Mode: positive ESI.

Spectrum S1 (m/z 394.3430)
81.070 11 (C6H9+), 83.086 3, 86.097 100 (C5H12N+), 87.100 20, 93.070 4, 95.086 10 (C7H11+), 97.101 3, 98.060 24 (C5H8NO+), 103.123 8 (C5H15N2+), 109.101 6 (C8H13+), 115.087 55 (C5H11N2O+), 121.101 3, 245.226 3, 263.237 4, 335.165 5, 359.306 4 (C23H39N2O+ (loss of H2O + NH3)), 377.316 36 (C23H41N2O2+ (loss of NH3)), 377.361 13
Interpretation: Ion formula probably C23H44N3O2+. (p = 0.55). Eluted at 325 s.

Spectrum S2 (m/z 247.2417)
79.054 11 (C6H7+), 81.070 26 (C6H9+), 83.086 6 (C6H11+), 93.070 24 (C7H9+), 95.086 31 (C7H11+), 97.065 13, 107.086 24 (C8H11+), 109.101 19 (C8H13+), 121.101 43 (C9H13+), 123.117 10 (C9H15+), 124.087 42, 133.065 46, 135.117 46 (C10H15+), 149.133 35 (C11H17+ (loss of C7H14)), 163.148 23 (C12H19+ (loss of C6H12)), 177.164 14 (C13H21+ (loss of C5H10)), 191.179 12 (C14H23+ (loss of C4H8)), 247.242 100 (precursor)
Interpretation: The ion is C18H31+. (p = 1.00). Eluted at 340 s.

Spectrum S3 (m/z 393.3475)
81.070 4, 86.097 31 (C5H12N+), 93.070 1, 95.086 3, 103.123 4, 109.101 2, 113.107 2, 114.091 43 (C6H12NO+), 131.118 100 (C6H15N2O+), 334.310 3, 348.326 3, 351.337 1, 365.353 18 (C23H45N2O+ (loss of CO)), 393.346 25 (precursor)
Interpretation: Ion C24H45N2O2+, likely [M+H]+ of C24H44N2O2; structure open. (p = 0.85). Eluted at 344 s.

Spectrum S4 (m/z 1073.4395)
109.026 1, 127.036 1, 195.063 66 (C8H12NaO4+), 213.073 10 (C8H14NaO5+), 281.099 100 (C12H18NaO6+), 299.110 12 (C12H20NaO7+), 367.136 46 (C16H24NaO8+), 385.146 7 (C16H26NaO9+), 453.173 22 (C20H30NaO10+), 471.186 5 (C22H31O11+), 539.209 12, 557.223 4, 625.246 8 (C28H42NaO14+), 643.257 3, 711.283 4, 729.287 1, 797.324 3, 1073.440 32 (precursor)
Interpretation: Ion C48H74NaO25+, likely [M+Na]+ of C48H74O25; structure open. Likely class: Carboxylic acids and derivatives. (p = 0.91). Eluted at 305 s.
Chance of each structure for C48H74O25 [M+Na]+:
CC(O)CC(=O)OC(C)CC(=O)OC(C)CC(=O)OC(C)CC(=O)OC(C)CC(=O)OC(C)CC(=O)OC(C)CC(=O)OC(C)CC(=O)OC(C)CC(=O)OC(C)CC(=O)OC(C)CC(=O)OC(C)CC(=O)O (in silico) 0.22
other 0.78

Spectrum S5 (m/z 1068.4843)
87.044 9 (C4H7O2+), 155.070 100 (C8H11O3+), 173.081 8 (C8H13O4+), 191.091 2, 241.107 16 (C12H17O5+), 259.117 11 (C12H19O6+), 277.128 2, 327.144 3, 345.154 10 (C16H25O8+), 431.191 3
Interpretation: Ion C48H78NO25+, likely [M+NH4]+ of C48H74O25; structure open. Likely class: Carboxylic acids and derivatives. (p = 0.90). Eluted at 305 s.
Chance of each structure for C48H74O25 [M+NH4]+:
CC(O)CC(=O)OC(C)CC(=O)OC(C)CC(=O)OC(C)CC(=O)OC(C)CC(=O)OC(C)CC(=O)OC(C)CC(=O)OC(C)CC(=O)OC(C)CC(=O)OC(C)CC(=O)OC(C)CC(=O)OC(C)CC(=O)O (in silico) 0.21
other 0.79

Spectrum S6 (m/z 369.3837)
81.070 2, 85.101 2, 86.096 100 (C5H12N+), 95.085 3, 97.101 2, 103.123 10 (C5H15N2+), 109.101 2, 218.063 4, 219.068 6, 220.075 2, 267.268 2, 284.294 2, 325.112 2, 326.116 14, 336.191 2, 352.357 25 (C23H46NO+ (loss of NH3)), 354.147 4, 369.384 99 (precursor)
Interpretation: Ion C23H49N2O+, likely [M+H]+ of C23H48N2O; structure open. Likely class: Fatty Acyls. (p = 0.97). Eluted at 336 s.
Chance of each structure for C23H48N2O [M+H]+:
N-(5-aminopentyl)octadecanamide, CCCCCCCCCCCCCCCCCC(=O)NCCCCCN (in silico) 0.08
other 0.92

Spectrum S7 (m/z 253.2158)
81.070 66 (C6H9+), 83.086 19 (C6H11+), 95.086 100 (C7H11+), 97.101 16 (C7H13+), 109.101 63 (C8H13+), 111.117 17 (C8H15+), 121.101 15 (C9H13+), 123.117 26 (C9H15+), 133.101 12 (C10H13+), 135.117 11 (C10H15+), 137.132 14 (C10H17+), 147.116 9, 151.112 8 (C10H15O+), 151.148 11 (C11H19+), 207.211 26, 217.195 48 (C16H25+ (loss of 2 H2O)), 235.206 35 (C16H27O+ (loss of H2O)), 253.216 15 (precursor)
Interpretation: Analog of FA 20:2; mass difference -56.0626, -C4H8. So [M+H]+ of C16H28O2. Likely change: C4H8 fewer (shorter chain). The link is tentative. Eluted at 322 s.

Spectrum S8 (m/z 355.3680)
81.070 2 (C6H9+), 83.086 1 (C6H11+), 85.101 1 (C6H13+), 86.096 69 (C5H12N+), 95.086 3 (C7H11+), 97.101 2 (C7H13+), 103.123 7 (C5H15N2+), 109.101 2 (C8H13+), 116.107 2, 123.117 2 (C9H15+), 137.133 1 (C10H17+), 255.231 1, 270.279 2 (C17H36NO+ (loss of C5H11N)), 282.278 1 (C18H36NO+ (loss of C4H11N)), 312.289 1, 338.341 23 (C22H44NO+ (loss of NH3)), 355.368 100 (precursor)
Interpretation: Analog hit: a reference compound | CCCCCCCCCCCCCCC(=O)NCCCCCN | [M+H]+ | delta +28.0313 | +C2H4. Ion C22H47N2O+, neutral C22H46N2O. Most simply C2H4 more (chain two carbons longer, or two methyls), position undetermined. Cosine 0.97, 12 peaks. Eluted at 315 s.

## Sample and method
Source: Homo sapiens
Instrument: Q Exactive
Method: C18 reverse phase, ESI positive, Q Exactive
Clinical group: no disease reported
Material: tooth powder
Extract: methanol-water (1:1)
Data set: phase2 1000 teeth
Tags: Teeth, Stains
